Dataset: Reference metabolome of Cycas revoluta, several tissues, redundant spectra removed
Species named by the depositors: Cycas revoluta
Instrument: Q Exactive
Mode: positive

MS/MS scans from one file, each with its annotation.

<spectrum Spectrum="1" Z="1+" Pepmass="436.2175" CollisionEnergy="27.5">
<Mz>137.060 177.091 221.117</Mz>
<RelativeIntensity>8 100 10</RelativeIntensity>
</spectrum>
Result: Likely formula C19H30O10 ([M+NH4]+, ion C19H34NO10+).
Peak assignments: 137.060 = C8H9O2+; 177.091 = C11H13O2+; 221.117 = C13H17O3+

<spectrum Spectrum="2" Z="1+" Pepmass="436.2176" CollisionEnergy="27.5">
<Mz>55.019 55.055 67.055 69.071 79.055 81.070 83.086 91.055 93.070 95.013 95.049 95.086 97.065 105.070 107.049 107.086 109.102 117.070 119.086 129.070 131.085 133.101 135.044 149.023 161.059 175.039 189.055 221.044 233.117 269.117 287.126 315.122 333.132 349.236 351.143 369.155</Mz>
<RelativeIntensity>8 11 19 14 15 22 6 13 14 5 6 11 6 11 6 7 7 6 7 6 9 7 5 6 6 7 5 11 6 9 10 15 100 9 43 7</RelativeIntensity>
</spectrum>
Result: Likely formula C19H30O10 ([M+NH4]+, ion C19H34NO10+).
Peak assignments: 55.019 = C3H3O+; 55.055 = C4H7+; 67.055 = C5H7+; 69.071 = C5H9+; 79.055 = C6H7+; 81.070 = C6H9+; 83.086 = C6H11+; 91.055 = C7H7+; 93.070 = C7H9+; 95.013 = C5H3O2+; 95.049 = C6H7O+; 95.086 = C7H11+; 97.065 = C6H9O+; 105.070 = C8H9+; 107.049 = C7H7O+; 107.086 = C8H11+; 109.102 = C8H13+; 117.070 = C9H9+; 119.086 = C9H11+; 129.070 = C10H9+; 131.085 = C10H11+; 133.101 = C10H13+; 135.044 = C8H7O2+; 149.023 = C8H5O3+; 161.059 = C10H9O2+; 175.039 = C10H7O3+; 189.055 = C11H9O3+; 221.044 = C11H9O5+; 233.117 = C14H17O3+; 333.132 = C18H21O6+; 351.143 = C18H23O7+; 369.155 = C18H25O8+

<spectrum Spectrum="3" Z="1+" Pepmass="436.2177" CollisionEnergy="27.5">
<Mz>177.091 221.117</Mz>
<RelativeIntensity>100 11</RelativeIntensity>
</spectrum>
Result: Likely formula C19H30O10 ([M+NH4]+, ion C19H34NO10+).
Peak assignments: 177.091 = C11H13O2+; 221.117 = C13H17O3+

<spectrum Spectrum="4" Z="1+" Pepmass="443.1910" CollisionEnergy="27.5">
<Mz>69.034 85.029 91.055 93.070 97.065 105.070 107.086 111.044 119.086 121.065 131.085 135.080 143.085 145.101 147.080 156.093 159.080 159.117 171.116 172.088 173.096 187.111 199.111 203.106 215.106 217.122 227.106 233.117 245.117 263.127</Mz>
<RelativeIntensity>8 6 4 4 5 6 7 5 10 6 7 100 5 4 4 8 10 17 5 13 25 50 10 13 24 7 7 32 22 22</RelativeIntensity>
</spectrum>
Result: Likely formula C21H30O10 ([M+H]+, ion C21H31O10+). Class: Prenol lipids.
Peak assignments: 69.034 = C4H5O+; 85.029 = C4H5O2+; 91.055 = C7H7+; 93.070 = C7H9+; 97.065 = C6H9O+; 105.070 = C8H9+; 107.086 = C8H11+; 111.044 = C6H7O2+; 119.086 = C9H11+; 121.065 = C8H9O+; 131.085 = C10H11+; 135.080 = C9H11O+; 143.085 = C11H11+; 145.101 = C11H13+; 147.080 = C10H11O+; 159.080 = C11H11O+; 159.117 = C12H15+; 171.116 = C13H15+; 172.088 = C12H12O+•; 173.096 = C12H13O+; 187.111 = C13H15O+; 199.111 = C14H15O+; 203.106 = C13H15O2+; 215.106 = C14H15O2+; 217.122 = C14H17O2+; 227.106 = C15H15O2+; 233.117 = C14H17O3+; 245.117 = C15H17O3+; 263.127 = C15H19O4+
Chance of each structure for C21H30O10 [M+H]+: CC(C=CC1(O)C(C)=CC(=O)CC1(C)COC1OC(CO)C(O)C(O)C1O)=CC(=O)O (0.09); CC(C=CC1(O)C(COC2OC(CO)C(O)C(O)C2O)=CC(=O)CC1(C)C)=CC(=O)O (0.08); something else (0.83)

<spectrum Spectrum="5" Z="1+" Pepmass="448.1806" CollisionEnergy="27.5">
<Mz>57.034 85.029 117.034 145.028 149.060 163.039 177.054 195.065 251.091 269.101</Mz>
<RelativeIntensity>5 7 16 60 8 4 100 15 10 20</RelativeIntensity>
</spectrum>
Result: Likely formula C19H26O11 ([M+NH4]+, ion C19H30NO11+).
Peak assignments: 57.034 = C3H5O+; 85.029 = C4H5O2+; 117.034 = C8H5O+; 145.028 = C9H5O2+; 149.060 = C9H9O2+; 163.039 = C9H7O3+; 177.054 = C10H9O3+; 195.065 = C10H11O4+; 251.091 = C13H15O5+; 269.101 = C13H17O6+

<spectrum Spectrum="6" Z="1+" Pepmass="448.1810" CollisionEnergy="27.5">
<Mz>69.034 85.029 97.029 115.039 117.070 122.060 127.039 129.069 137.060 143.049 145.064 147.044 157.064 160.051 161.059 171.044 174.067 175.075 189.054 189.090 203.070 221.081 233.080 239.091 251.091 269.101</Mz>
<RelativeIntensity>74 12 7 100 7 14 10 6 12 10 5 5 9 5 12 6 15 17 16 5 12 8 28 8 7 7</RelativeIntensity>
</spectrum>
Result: Likely formula C19H26O11 ([M+NH4]+, ion C19H30NO11+).
Peak assignments: 69.034 = C4H5O+; 85.029 = C4H5O2+; 97.029 = C5H5O2+; 115.039 = C5H7O3+; 117.070 = C9H9+; 127.039 = C6H7O3+; 129.069 = C10H9+; 137.060 = C8H9O2+; 143.049 = C10H7O+; 145.064 = C10H9O+; 147.044 = C9H7O2+; 157.064 = C11H9O+; 161.059 = C10H9O2+; 171.044 = C11H7O2+; 174.067 = C11H10O2+•; 175.075 = C11H11O2+; 189.054 = C11H9O3+; 189.090 = C12H13O2+; 203.070 = C12H11O3+; 221.081 = C12H13O4+; 233.080 = C13H13O4+; 239.091 = C12H15O5+; 251.091 = C13H15O5+; 269.101 = C13H17O6+

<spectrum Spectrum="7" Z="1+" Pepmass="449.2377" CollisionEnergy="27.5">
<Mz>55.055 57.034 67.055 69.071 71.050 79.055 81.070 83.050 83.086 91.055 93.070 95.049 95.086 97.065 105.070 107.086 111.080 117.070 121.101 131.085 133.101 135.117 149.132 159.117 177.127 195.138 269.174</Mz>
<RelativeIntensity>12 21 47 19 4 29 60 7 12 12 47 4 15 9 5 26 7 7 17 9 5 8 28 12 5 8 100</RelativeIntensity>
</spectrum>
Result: Likely formula C21H36O10 ([M+H]+, ion C21H37O10+).
Peak assignments: 55.055 = C4H7+; 57.034 = C3H5O+; 67.055 = C5H7+; 69.071 = C5H9+; 71.050 = C4H7O+; 79.055 = C6H7+; 81.070 = C6H9+; 83.050 = C5H7O+; 83.086 = C6H11+; 91.055 = C7H7+; 93.070 = C7H9+; 95.049 = C6H7O+; 95.086 = C7H11+; 97.065 = C6H9O+; 105.070 = C8H9+; 107.086 = C8H11+; 111.080 = C7H11O+; 117.070 = C9H9+; 121.101 = C9H13+; 131.085 = C10H11+; 133.101 = C10H13+; 135.117 = C10H15+; 149.132 = C11H17+; 159.117 = C12H15+; 177.127 = C12H17O+; 195.138 = C12H19O2+; 269.174 = C15H25O4+

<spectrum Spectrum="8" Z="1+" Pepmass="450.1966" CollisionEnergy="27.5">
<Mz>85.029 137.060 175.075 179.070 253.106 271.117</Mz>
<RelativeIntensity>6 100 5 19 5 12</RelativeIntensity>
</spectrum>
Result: Likely formula C19H28O11 ([M+NH4]+, ion C19H32NO11+).
Peak assignments: 85.029 = C4H5O2+; 137.060 = C8H9O2+; 175.075 = C11H11O2+; 179.070 = C10H11O3+; 253.106 = C13H17O5+; 271.117 = C13H19O6+

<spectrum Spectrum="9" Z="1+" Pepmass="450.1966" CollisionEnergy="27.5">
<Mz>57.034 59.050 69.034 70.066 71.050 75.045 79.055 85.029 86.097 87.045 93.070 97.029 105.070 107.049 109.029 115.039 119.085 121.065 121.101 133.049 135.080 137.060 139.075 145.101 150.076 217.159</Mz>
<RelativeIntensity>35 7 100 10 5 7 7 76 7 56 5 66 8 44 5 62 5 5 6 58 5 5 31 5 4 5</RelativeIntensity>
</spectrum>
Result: The ion is C19H32NO11+. Class: Organooxygen compounds.
Peak assignments: 57.034 = C3H5O+; 59.050 = C3H7O+; 69.034 = C4H5O+; 71.050 = C4H7O+; 75.045 = C3H7O2+; 79.055 = C6H7+; 85.029 = C4H5O2+; 87.045 = C4H7O2+; 93.070 = C7H9+; 97.029 = C5H5O2+; 105.070 = C8H9+; 107.049 = C7H7O+; 109.029 = C6H5O2+; 115.039 = C5H7O3+; 119.085 = C9H11+; 121.065 = C8H9O+; 121.101 = C9H13+; 133.049 = C5H9O4+; 135.080 = C9H11O+; 137.060 = C8H9O2+; 139.075 = C8H11O2+; 145.101 = C11H13+; 150.076 = C5H12NO4+; 217.159 = C15H21O+

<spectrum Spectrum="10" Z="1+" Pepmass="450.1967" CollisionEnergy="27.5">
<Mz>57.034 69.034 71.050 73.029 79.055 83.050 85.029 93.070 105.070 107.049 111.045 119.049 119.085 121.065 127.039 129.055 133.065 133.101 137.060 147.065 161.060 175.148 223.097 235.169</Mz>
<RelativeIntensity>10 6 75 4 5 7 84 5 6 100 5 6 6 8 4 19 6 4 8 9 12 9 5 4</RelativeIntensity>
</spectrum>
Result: Likely formula C19H28O11 ([M+NH4]+, ion C19H32NO11+).
Peak assignments: 57.034 = C3H5O+; 69.034 = C4H5O+; 71.050 = C4H7O+; 73.029 = C3H5O2+; 79.055 = C6H7+; 83.050 = C5H7O+; 85.029 = C4H5O2+; 93.070 = C7H9+; 105.070 = C8H9+; 107.049 = C7H7O+; 111.045 = C6H7O2+; 119.049 = C8H7O+; 119.085 = C9H11+; 121.065 = C8H9O+; 127.039 = C6H7O3+; 129.055 = C6H9O3+; 133.065 = C9H9O+; 133.101 = C10H13+; 137.060 = C8H9O2+; 147.065 = C6H11O4+; 161.060 = C10H9O2+; 175.148 = C13H19+; 223.097 = C12H15O4+; 235.169 = C15H23O2+

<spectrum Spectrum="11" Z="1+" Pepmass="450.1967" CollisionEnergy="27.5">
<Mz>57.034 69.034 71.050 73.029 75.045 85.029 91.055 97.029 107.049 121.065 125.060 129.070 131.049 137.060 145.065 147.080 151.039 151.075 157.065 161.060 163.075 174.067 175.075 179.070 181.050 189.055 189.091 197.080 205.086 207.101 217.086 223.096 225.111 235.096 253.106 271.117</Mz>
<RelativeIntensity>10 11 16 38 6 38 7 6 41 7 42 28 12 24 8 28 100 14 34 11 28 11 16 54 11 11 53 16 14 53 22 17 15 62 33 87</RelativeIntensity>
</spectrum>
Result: Likely formula C19H28O11 ([M+NH4]+, ion C19H32NO11+).
Peak assignments: 57.034 = C3H5O+; 69.034 = C4H5O+; 71.050 = C4H7O+; 73.029 = C3H5O2+; 75.045 = C3H7O2+; 85.029 = C4H5O2+; 91.055 = C7H7+; 97.029 = C5H5O2+; 107.049 = C7H7O+; 121.065 = C8H9O+; 125.060 = C7H9O2+; 129.070 = C10H9+; 131.049 = C9H7O+; 137.060 = C8H9O2+; 145.065 = C10H9O+; 147.080 = C10H11O+; 151.039 = C8H7O3+; 151.075 = C9H11O2+; 157.065 = C11H9O+; 161.060 = C10H9O2+; 163.075 = C10H11O2+; 174.067 = C11H10O2+•; 175.075 = C11H11O2+; 179.070 = C10H11O3+; 181.050 = C9H9O4+; 189.055 = C11H9O3+; 189.091 = C12H13O2+; 197.080 = C10H13O4+; 205.086 = C12H13O3+; 207.101 = C12H15O3+; 217.086 = C13H13O3+; 223.096 = C12H15O4+; 235.096 = C13H15O4+; 253.106 = C13H17O5+; 271.117 = C13H19O6+

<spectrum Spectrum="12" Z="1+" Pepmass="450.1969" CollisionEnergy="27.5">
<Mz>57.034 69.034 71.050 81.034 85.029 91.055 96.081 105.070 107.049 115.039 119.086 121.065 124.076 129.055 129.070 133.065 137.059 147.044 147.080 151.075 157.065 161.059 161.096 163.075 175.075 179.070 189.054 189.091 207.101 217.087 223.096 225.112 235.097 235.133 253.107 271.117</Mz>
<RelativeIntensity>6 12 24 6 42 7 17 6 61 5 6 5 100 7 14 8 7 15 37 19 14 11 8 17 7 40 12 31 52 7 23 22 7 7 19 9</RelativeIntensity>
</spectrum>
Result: The ion is C19H32NO11+.
Peak assignments: 57.034 = C3H5O+; 69.034 = C4H5O+; 71.050 = C4H7O+; 81.034 = C5H5O+; 85.029 = C4H5O2+; 91.055 = C7H7+; 105.070 = C8H9+; 107.049 = C7H7O+; 115.039 = C5H7O3+; 119.086 = C9H11+; 121.065 = C8H9O+; 129.055 = C6H9O3+; 129.070 = C10H9+; 133.065 = C9H9O+; 137.059 = C8H9O2+; 147.044 = C9H7O2+; 147.080 = C10H11O+; 151.075 = C9H11O2+; 157.065 = C11H9O+; 161.059 = C10H9O2+; 161.096 = C11H13O+; 163.075 = C10H11O2+; 175.075 = C11H11O2+; 179.070 = C10H11O3+; 189.054 = C11H9O3+; 189.091 = C12H13O2+; 207.101 = C12H15O3+; 217.087 = C13H13O3+; 223.096 = C12H15O4+; 225.112 = C12H17O4+; 235.097 = C13H15O4+; 235.133 = C14H19O3+; 253.107 = C13H17O5+; 271.117 = C13H19O6+

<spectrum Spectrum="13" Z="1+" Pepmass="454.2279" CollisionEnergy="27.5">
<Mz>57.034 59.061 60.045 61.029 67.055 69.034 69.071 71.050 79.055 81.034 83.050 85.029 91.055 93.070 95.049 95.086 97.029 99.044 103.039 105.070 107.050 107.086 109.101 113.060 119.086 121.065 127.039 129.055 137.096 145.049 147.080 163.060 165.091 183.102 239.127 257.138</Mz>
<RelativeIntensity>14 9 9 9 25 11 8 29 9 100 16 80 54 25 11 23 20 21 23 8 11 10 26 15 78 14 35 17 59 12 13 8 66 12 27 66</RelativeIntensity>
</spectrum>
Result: Likely formula C19H32O11 ([M+NH4]+, ion C19H36NO11+).
Peak assignments: 57.034 = C3H5O+; 61.029 = C2H5O2+; 67.055 = C5H7+; 69.034 = C4H5O+; 69.071 = C5H9+; 71.050 = C4H7O+; 79.055 = C6H7+; 81.034 = C5H5O+; 83.050 = C5H7O+; 85.029 = C4H5O2+; 91.055 = C7H7+; 93.070 = C7H9+; 95.049 = C6H7O+; 95.086 = C7H11+; 97.029 = C5H5O2+; 99.044 = C5H7O2+; 103.039 = C4H7O3+; 105.070 = C8H9+; 107.050 = C7H7O+; 107.086 = C8H11+; 109.101 = C8H13+; 113.060 = C6H9O2+; 119.086 = C9H11+; 121.065 = C8H9O+; 127.039 = C6H7O3+; 129.055 = C6H9O3+; 137.096 = C9H13O+; 145.049 = C6H9O4+; 147.080 = C10H11O+; 163.060 = C6H11O5+; 165.091 = C10H13O2+; 183.102 = C10H15O3+; 239.127 = C13H19O4+; 257.138 = C13H21O5+

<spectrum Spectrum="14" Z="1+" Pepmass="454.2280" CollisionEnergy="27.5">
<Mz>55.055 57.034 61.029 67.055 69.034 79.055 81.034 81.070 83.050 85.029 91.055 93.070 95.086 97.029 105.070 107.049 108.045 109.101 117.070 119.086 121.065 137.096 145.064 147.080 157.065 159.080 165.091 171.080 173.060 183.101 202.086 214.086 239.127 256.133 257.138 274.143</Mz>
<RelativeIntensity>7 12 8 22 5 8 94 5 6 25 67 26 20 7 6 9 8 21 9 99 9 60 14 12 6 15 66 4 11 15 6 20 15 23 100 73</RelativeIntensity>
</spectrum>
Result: The ion is C19H36NO11+.
Peak assignments: 55.055 = C4H7+; 57.034 = C3H5O+; 61.029 = C2H5O2+; 67.055 = C5H7+; 69.034 = C4H5O+; 79.055 = C6H7+; 81.034 = C5H5O+; 81.070 = C6H9+; 83.050 = C5H7O+; 85.029 = C4H5O2+; 91.055 = C7H7+; 93.070 = C7H9+; 95.086 = C7H11+; 97.029 = C5H5O2+; 105.070 = C8H9+; 107.049 = C7H7O+; 109.101 = C8H13+; 117.070 = C9H9+; 119.086 = C9H11+; 121.065 = C8H9O+; 137.096 = C9H13O+; 145.064 = C10H9O+; 147.080 = C10H11O+; 157.065 = C11H9O+; 159.080 = C11H11O+; 165.091 = C10H13O2+; 171.080 = C12H11O+; 173.060 = C11H9O2+; 183.101 = C10H15O3+; 202.086 = C12H12NO2+; 214.086 = C13H12NO2+; 239.127 = C13H19O4+; 257.138 = C13H21O5+; 274.143 = C16H20NO3+

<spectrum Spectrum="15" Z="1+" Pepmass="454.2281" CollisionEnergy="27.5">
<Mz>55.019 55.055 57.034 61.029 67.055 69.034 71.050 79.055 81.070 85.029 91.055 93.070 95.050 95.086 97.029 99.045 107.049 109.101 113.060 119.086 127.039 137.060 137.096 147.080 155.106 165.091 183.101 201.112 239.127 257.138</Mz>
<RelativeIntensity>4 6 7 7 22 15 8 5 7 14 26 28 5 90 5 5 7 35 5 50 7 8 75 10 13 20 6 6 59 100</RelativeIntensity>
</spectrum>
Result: Likely formula C19H32O11 ([M+NH4]+, ion C19H36NO11+).
Peak assignments: 55.019 = C3H3O+; 55.055 = C4H7+; 57.034 = C3H5O+; 61.029 = C2H5O2+; 67.055 = C5H7+; 69.034 = C4H5O+; 71.050 = C4H7O+; 79.055 = C6H7+; 81.070 = C6H9+; 85.029 = C4H5O2+; 91.055 = C7H7+; 93.070 = C7H9+; 95.050 = C6H7O+; 95.086 = C7H11+; 97.029 = C5H5O2+; 99.045 = C5H7O2+; 107.049 = C7H7O+; 109.101 = C8H13+; 113.060 = C6H9O2+; 119.086 = C9H11+; 127.039 = C6H7O3+; 137.060 = C8H9O2+; 137.096 = C9H13O+; 147.080 = C10H11O+; 155.106 = C9H15O2+; 165.091 = C10H13O2+; 183.101 = C10H15O3+; 201.112 = C10H17O4+; 239.127 = C13H19O4+; 257.138 = C13H21O5+

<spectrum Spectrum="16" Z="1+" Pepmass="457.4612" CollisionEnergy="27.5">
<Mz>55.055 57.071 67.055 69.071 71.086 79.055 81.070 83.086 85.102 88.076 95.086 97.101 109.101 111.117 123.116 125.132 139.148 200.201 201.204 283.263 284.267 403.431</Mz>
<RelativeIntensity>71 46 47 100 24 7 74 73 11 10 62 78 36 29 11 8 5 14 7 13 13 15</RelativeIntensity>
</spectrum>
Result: Likely formula C29H60O3 ([M+H]+, ion C29H61O3+). Class: Fatty Acyls.
Peak assignments: 55.055 = C4H7+; 57.071 = C4H9+; 67.055 = C5H7+; 69.071 = C5H9+; 71.086 = C5H11+; 79.055 = C6H7+; 81.070 = C6H9+; 83.086 = C6H11+; 85.102 = C6H13+; 95.086 = C7H11+; 97.101 = C7H13+; 109.101 = C8H13+; 111.117 = C8H15+; 123.116 = C9H15+; 125.132 = C9H17+; 139.148 = C10H19+; 403.431 = C29H55+

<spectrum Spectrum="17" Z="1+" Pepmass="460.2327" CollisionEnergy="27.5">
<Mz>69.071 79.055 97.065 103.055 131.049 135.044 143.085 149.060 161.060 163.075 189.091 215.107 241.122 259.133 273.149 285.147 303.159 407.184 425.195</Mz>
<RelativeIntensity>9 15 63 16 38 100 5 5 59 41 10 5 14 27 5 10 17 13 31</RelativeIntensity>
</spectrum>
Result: Likely formula C25H30O7 ([M+NH4]+, ion C25H34NO7+).
Peak assignments: 69.071 = C5H9+; 79.055 = C6H7+; 97.065 = C6H9O+; 103.055 = C8H7+; 131.049 = C9H7O+; 135.044 = C8H7O2+; 143.085 = C11H11+; 149.060 = C9H9O2+; 161.060 = C10H9O2+; 163.075 = C10H11O2+; 189.091 = C12H13O2+; 215.107 = C14H15O2+; 241.122 = C16H17O2+; 259.133 = C16H19O3+; 273.149 = C17H21O3+; 303.159 = C18H23O4+; 407.184 = C25H27O5+; 425.195 = C25H29O6+

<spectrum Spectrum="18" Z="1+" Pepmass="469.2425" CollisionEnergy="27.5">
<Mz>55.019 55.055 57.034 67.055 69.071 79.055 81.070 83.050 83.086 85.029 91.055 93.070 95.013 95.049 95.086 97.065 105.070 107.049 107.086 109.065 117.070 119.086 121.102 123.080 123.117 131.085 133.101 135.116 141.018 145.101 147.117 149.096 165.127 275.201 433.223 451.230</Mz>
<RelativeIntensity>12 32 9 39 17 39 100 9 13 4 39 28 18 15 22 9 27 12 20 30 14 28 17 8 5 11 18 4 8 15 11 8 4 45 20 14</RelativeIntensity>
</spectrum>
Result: The ion is C24H37O9+.
Peak assignments: 55.019 = C3H3O+; 55.055 = C4H7+; 57.034 = C3H5O+; 67.055 = C5H7+; 69.071 = C5H9+; 79.055 = C6H7+; 81.070 = C6H9+; 83.050 = C5H7O+; 83.086 = C6H11+; 85.029 = C4H5O2+; 91.055 = C7H7+; 93.070 = C7H9+; 95.013 = C5H3O2+; 95.049 = C6H7O+; 95.086 = C7H11+; 97.065 = C6H9O+; 105.070 = C8H9+; 107.049 = C7H7O+; 107.086 = C8H11+; 109.065 = C7H9O+; 117.070 = C9H9+; 119.086 = C9H11+; 121.102 = C9H13+; 123.080 = C8H11O+; 123.117 = C9H15+; 131.085 = C10H11+; 133.101 = C10H13+; 135.116 = C10H15+; 141.018 = C6H5O4+; 145.101 = C11H13+; 147.117 = C11H15+; 149.096 = C10H13O+; 165.127 = C11H17O+; 275.201 = C18H27O2+; 433.223 = C24H33O7+
